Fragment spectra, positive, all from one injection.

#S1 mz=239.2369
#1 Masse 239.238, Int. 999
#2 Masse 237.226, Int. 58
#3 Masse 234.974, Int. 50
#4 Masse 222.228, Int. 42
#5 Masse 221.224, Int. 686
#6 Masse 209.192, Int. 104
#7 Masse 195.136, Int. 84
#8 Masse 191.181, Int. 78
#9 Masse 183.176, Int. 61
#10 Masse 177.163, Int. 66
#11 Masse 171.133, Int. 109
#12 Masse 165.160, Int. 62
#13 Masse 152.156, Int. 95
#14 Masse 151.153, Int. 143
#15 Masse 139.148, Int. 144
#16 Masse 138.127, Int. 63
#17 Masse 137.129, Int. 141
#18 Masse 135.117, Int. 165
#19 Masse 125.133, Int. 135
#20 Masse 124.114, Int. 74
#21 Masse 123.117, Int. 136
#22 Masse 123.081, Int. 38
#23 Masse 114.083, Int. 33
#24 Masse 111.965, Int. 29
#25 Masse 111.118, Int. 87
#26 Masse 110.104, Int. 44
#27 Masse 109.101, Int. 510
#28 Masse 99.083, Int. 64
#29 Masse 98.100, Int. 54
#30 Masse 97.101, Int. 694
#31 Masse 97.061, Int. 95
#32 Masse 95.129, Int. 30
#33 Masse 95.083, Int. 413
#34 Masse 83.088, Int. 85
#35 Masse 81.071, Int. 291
Ion C16H31O+, likely [M+H]+ of C16H30O; structure open. Confidence 0.91. Elutes at 453 s.
Peak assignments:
- 81.071 C6H9+
- 97.101 C7H13+
- 109.101 C8H13+
- 123.117 C9H15+
- 125.133 C9H17+
- 139.148 C10H19+
- 177.163 C13H21+ (loss of C3H10O)
- 221.224 C16H29+ (loss of H2O)
- 239.238 C16H31O+ (precursor)

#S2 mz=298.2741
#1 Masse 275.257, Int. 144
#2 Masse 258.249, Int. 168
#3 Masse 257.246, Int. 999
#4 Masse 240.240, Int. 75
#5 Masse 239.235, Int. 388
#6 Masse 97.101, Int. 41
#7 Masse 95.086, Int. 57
Composition C18H36NO2+; not identified further. Confidence 0.95. Elutes at 457 s.
Peak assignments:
- 95.086 C7H11+
- 97.101 C7H13+
- 239.235 C16H31O+ (loss of C2H5NO)
- 257.246 C16H33O2+ (loss of C2H3N)

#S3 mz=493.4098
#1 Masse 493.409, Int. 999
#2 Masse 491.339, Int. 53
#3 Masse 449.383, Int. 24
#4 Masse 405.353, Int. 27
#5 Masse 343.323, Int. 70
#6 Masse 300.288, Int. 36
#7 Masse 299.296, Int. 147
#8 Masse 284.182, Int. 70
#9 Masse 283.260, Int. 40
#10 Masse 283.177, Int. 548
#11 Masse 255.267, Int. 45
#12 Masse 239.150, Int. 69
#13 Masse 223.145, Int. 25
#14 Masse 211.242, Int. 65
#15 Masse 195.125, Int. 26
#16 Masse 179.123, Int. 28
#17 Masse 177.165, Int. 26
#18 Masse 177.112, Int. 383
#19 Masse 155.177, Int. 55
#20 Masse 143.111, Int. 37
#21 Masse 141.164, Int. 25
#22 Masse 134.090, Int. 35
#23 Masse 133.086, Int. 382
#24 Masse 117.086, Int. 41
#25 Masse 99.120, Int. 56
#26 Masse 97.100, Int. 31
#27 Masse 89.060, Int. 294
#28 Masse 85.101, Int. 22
Ion C27H57O7+, likely [M+H]+ of C27H56O7; structure open. Likely class: Organooxygen compounds. Confidence 0.98. Elutes at 461 s.
Peak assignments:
- 85.101 C6H13+
- 97.100 C7H13+
- 141.164 C10H21+
- 177.165 C13H21+
- 211.242 C15H31+
- 239.150 C10H23O6+
- 255.267 C17H35O+
- 283.177 C12H27O7+
- 299.296 C19H39O2+
- 405.353 C23H49O5+ (loss of C4H8O2)
- 449.383 C25H53O6+ (loss of C2H4O)
- 493.409 C27H57O7+ (precursor)
Structure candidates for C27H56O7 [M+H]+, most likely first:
- CCCCCCCCCCCCCCCOCCOCCOCCOCCOCCOCCO: 0.45
- CC(C)CCCC(C)CCCC(C)CCOCCOCCOCCOCCOCCOCCO: 0.04
- something else: 0.51

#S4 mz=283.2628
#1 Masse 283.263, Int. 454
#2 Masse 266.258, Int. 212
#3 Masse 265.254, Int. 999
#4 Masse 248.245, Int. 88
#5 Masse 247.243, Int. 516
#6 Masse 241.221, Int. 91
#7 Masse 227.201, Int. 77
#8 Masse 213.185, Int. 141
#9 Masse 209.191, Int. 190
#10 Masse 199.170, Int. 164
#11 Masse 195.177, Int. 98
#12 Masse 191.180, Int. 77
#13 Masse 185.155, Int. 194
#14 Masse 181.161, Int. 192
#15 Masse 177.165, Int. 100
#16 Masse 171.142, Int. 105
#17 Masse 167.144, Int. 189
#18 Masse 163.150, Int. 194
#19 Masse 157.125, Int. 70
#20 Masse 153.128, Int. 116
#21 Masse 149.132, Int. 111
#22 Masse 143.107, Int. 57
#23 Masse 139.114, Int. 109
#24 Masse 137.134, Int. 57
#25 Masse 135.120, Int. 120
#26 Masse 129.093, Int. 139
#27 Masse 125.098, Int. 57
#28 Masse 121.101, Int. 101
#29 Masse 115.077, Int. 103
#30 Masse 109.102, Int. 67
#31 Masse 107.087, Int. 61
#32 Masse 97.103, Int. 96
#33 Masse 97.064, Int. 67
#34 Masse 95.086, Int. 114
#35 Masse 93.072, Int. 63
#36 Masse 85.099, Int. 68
Composition C18H35O2+; not identified further. Confidence 1.00. Elutes at 463 s.
Peak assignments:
- 95.086 C7H11+
- 97.064 C6H9O+
- 109.102 C8H13+
- 121.101 C9H13+
- 143.107 C8H15O2+
- 149.132 C11H17+
- 153.128 C10H17O+
- 167.144 C11H19O+
- 199.170 C12H23O2+ (loss of C6H12)
- 209.191 C14H25O+ (loss of C4H10O)
- 213.185 C13H25O2+ (loss of C5H10)
- 227.201 C14H27O2+ (loss of C4H8)
- 247.243 C18H31+ (loss of 2 H2O)
- 265.254 C18H33O+ (loss of H2O)
- 283.263 C18H35O2+ (precursor)

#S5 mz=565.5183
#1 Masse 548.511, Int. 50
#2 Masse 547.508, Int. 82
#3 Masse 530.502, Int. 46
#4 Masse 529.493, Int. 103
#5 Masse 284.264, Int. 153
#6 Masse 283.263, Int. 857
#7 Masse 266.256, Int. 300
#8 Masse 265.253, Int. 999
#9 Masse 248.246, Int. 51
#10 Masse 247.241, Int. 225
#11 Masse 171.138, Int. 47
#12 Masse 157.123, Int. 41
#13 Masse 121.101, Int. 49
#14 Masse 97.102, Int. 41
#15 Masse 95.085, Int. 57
Composition C36H69O4+; not identified further. Likely class: Fatty Acyls. Confidence 1.00. Elutes at 465 s.
Peak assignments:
- 95.085 C7H11+
- 97.102 C7H13+
- 121.101 C9H13+
- 157.123 C9H17O2+
- 171.138 C10H19O2+
- 247.241 C18H31+
- 265.253 C18H33O+
- 283.263 C18H35O2+
- 529.493 C36H65O2+ (loss of 2 H2O)
- 547.508 C36H67O3+ (loss of H2O)

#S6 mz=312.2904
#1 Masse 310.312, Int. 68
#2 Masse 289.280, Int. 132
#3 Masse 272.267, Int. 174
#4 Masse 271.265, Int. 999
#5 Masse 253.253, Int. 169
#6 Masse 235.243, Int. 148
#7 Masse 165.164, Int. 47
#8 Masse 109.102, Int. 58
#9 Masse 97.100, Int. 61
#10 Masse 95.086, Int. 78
Composition C19H38NO2+; not identified further. Confidence 0.97. Elutes at 470 s.
Peak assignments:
- 95.086 C7H11+
- 97.100 C7H13+
- 165.164 C12H21+
- 235.243 C17H31+ (loss of C2H7NO2)
- 253.253 C17H33O+ (loss of C2H5NO)
- 271.265 C17H35O2+ (loss of C2H3N)

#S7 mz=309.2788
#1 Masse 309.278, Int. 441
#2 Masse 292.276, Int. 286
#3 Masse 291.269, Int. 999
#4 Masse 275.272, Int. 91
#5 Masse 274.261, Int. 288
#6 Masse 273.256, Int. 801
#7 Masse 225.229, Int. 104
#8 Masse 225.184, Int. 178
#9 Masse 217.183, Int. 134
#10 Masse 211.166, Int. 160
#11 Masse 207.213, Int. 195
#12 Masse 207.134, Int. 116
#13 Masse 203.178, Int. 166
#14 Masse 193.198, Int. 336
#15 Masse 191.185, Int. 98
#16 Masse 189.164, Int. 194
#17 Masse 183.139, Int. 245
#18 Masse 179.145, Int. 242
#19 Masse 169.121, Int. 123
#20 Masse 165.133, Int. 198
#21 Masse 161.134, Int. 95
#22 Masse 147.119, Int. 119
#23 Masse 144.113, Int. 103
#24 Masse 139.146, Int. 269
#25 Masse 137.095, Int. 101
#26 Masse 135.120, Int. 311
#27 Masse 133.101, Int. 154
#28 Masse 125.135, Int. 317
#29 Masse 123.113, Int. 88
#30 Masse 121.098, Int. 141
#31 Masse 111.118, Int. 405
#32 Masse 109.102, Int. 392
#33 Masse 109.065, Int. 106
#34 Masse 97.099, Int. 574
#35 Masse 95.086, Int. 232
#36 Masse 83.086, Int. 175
Composition C20H37O2+; not identified further. Confidence 1.00. Elutes at 477 s.
Peak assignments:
- 83.086 C6H11+
- 95.086 C7H11+
- 109.065 C7H9O+
- 109.102 C8H13+
- 111.118 C8H15+
- 133.101 C10H13+
- 137.095 C9H13O+
- 169.121 C10H17O2+
- 183.139 C11H19O2+
- 225.184 C14H25O2+ (loss of C6H12)
- 273.256 C20H33+ (loss of 2 H2O)
- 291.269 C20H35O+ (loss of H2O)
- 309.278 C20H37O2+ (precursor)

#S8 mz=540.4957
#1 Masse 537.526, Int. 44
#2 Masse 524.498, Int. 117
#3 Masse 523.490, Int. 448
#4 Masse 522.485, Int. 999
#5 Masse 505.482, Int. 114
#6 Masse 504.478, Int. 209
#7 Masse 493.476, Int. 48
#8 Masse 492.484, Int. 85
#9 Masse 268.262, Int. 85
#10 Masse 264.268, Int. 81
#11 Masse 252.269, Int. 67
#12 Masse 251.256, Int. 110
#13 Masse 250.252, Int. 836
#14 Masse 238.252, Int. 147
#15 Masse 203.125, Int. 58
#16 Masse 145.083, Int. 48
Composition C33H66NO4+; not identified further. Confidence 1.00. Elutes at 557 s.
Peak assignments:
- 238.252 C16H32N+
- 250.252 C17H32N+
- 252.269 C17H34N+
- 264.268 C18H34N+
- 268.262 C17H34NO+
- 504.478 C33H62NO2+ (loss of 2 H2O)
- 522.485 C33H64NO3+ (loss of H2O)

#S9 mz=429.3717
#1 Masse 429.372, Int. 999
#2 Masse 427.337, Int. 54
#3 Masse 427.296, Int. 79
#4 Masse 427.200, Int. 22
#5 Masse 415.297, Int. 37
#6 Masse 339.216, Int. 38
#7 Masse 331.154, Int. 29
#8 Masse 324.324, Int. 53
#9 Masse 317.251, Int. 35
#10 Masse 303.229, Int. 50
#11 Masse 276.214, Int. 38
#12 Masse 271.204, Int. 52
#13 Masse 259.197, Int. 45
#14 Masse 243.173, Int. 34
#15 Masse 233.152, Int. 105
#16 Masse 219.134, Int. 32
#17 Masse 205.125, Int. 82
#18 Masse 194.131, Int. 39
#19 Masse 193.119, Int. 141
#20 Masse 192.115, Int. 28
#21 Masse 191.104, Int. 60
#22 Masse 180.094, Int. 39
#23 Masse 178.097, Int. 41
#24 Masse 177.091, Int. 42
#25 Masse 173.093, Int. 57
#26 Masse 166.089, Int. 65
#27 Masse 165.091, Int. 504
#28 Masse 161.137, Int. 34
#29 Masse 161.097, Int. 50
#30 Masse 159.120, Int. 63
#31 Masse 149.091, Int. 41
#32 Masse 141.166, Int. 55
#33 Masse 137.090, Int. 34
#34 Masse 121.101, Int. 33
Composition C29H49O2+; not identified further. Confidence 0.98. Elutes at 584 s.
Peak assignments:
- 121.101 C9H13+
- 161.097 C11H13O+
- 165.091 C10H13O2+
- 177.091 C11H13O2+
- 233.152 C15H21O2+
- 243.173 C17H23O+
- 271.204 C19H27O+
- 429.372 C29H49O2+ (precursor)

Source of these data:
Source: Homo sapiens
Mass spectrometer: maXis
Preparation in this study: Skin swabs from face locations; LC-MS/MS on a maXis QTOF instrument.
Treatment: Colgate facial cleanser
Time: day 14, 4 hours after use
Material: facial skin swab
Title: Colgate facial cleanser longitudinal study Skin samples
